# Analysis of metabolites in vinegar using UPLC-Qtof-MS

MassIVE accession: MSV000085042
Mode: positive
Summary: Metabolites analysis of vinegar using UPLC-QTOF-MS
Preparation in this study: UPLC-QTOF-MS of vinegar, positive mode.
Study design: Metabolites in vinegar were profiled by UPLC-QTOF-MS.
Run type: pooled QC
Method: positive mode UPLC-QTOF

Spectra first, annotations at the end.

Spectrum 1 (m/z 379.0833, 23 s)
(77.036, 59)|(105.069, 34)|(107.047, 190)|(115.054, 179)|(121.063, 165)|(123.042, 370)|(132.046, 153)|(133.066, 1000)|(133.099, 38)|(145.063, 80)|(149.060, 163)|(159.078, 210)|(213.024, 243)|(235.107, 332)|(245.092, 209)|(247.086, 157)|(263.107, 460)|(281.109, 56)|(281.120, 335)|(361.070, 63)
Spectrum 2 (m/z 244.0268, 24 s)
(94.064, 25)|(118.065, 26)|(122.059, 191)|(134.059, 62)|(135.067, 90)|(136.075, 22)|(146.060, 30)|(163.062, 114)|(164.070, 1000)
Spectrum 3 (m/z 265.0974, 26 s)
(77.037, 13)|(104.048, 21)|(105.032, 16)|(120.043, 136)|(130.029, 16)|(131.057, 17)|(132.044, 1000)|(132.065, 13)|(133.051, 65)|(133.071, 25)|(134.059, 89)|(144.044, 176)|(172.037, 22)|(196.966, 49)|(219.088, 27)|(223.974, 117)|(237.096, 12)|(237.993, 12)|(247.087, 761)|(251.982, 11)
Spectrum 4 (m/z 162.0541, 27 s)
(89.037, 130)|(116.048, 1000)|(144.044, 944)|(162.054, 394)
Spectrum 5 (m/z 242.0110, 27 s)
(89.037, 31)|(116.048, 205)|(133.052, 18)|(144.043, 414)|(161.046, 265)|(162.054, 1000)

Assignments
1 (379.0833): Ion formula C18H19O7S+; adduct and structure open. Another ion of the same compound would help confirm this.
Peak formulas, by exact mass: 107.047 = C7H7O+; 115.054 = C9H7+; 121.063 = C8H9O+; 123.042 = C7H7O2+; 145.063 = C10H9O+; 149.060 = C9H9O2+; 159.078 = C11H11O+; 263.107 = C15H19O2S+; 361.070 = C18H17O6S+ loss of H2O
2 (244.0268): C9H10NO5S+; most likely C9H9NO5S as [M+H]+. No structure assigned. Class: Organic sulfuric acids and derivatives.
Candidates for C9H9NO5S [M+H]+, with the chance of each: O=C1CCc2cc(OS(=O)(=O)O)ccc2N1 (in silico): 0.20; other: 0.80
Peak formulas, by exact mass: 122.059 = C7H8NO+; 134.059 = C8H8NO+; 164.070 = C9H10NO2+ loss of SO3
3 (265.0974): C16H13N2O2+; most likely C16H12N2O2 as [M+H]+. No structure assigned.
Candidates for C16H12N2O2 [M+H]+, with the chance of each: 2-(3-oxo-1,2-dihydroindol-2-yl)-1,2-dihydroindol-3-one, O=C1c2ccccc2NC1C1Nc2ccccc2C1=O: 0.11; 1-(3-oxo-1,2-dihydroindol-2-yl)-2H-indol-3-one, O=C1CN(C2Nc3ccccc3C2=O)c2ccccc21: 0.03; other: 0.86
Peak formulas, by exact mass: 120.043 = C7H6NO+; 132.044 = C8H6NO+; 134.059 = C8H8NO+; 144.044 = C9H6NO+; 247.087 = C16H11N2O+ loss of H2O
4 (162.0541): C9H8NO2+; most likely C9H7NO2 as [M+H]+. No structure assigned.
Candidates for C9H7NO2 [M+H]+, with the chance of each: 2,8-Quinolinediol, O=c1ccc2cccc(O)c2[nH]1: 0.34; 1,5-isoquinolinediol, O=c1[nH]ccc2c(O)cccc12: 0.06; 3-hydroxy-1H-quinolin-2-one, O=c1[nH]c2ccccc2cc1O: 0.04; other: 0.56
Peak formulas, by exact mass: 89.037 = C7H5+ loss of C2H3NO2; 116.048 = C8H6N+ loss of CH2O2; 144.044 = C9H6NO+ loss of H2O; 162.054 = C9H8NO2+ precursor
5 (242.0110): C9H8NO5S+; most likely C9H7NO5S as [M+H]+. No structure assigned.
Candidates for C9H7NO5S [M+H]+, with the chance of each: (2-oxo-1H-quinolin-8-yl) hydrogen sulfate, O=c1ccc2cccc(OS(=O)(=O)O)c2[nH]1: 0.24; (8-hydroxyquinolin-5-yl) hydrogen sulfate, O=S(=O)(O)Oc1ccc(O)c2ncccc12: 0.10; 2,8-Quinolinediol 2-sulfate, O=S(=O)(O)Oc1ccc2cccc(O)c2n1: 0.03; other: 0.63
Peak formulas, by exact mass: 116.048 = C8H6N+; 144.043 = C9H6NO+ loss of H2O4S; 162.054 = C9H8NO2+ loss of SO3
